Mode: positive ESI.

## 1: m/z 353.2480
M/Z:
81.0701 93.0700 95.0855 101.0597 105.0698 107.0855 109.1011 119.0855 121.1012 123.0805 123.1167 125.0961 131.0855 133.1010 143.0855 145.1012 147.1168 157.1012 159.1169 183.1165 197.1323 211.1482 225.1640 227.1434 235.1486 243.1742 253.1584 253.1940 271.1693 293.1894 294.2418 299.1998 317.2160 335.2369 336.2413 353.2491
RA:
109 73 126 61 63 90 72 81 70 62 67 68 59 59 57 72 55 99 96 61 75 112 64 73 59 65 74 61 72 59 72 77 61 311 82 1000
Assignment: Fragment formulas: 335.2369 C24H31O+, 211.1482 C16H19+, 95.0855 C7H11+. Tentative composition C24H33O2+. Eluted at 216 s.

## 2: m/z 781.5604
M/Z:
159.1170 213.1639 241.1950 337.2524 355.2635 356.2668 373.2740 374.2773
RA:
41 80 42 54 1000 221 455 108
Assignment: Main product ions: 373.2740 C24H37O3+, 355.2635 C24H35O2+. The ion is C48H77O8+. Class: Steroids and steroid derivatives. Eluted at 220 s.

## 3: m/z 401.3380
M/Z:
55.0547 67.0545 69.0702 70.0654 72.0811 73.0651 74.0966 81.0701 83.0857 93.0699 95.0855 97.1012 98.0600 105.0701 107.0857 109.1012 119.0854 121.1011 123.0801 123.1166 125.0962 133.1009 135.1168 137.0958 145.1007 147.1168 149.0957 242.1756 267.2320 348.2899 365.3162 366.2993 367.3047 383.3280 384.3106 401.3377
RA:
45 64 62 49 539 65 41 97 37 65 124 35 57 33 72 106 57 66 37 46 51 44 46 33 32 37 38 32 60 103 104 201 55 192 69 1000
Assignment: Fragment formulas: 383.3280 C22H43N2O3+, 366.2993 C22H40NO3+, 95.0855 C7H11+, 72.0811 C4H10N+. Likely formula C22H44N2O4 ([M+H]+, ion C22H45N2O4+). Eluted at 217 s.

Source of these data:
Organism: Mus musculus
Mass spectrometer: Q Exactive
Study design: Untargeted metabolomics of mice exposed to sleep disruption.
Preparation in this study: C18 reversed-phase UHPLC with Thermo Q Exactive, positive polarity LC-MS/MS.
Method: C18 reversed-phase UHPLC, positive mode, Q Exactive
Treatment: sleep disruption (group not specified)
Strain: C57BL/6N
Data set: ONR MouseStudy
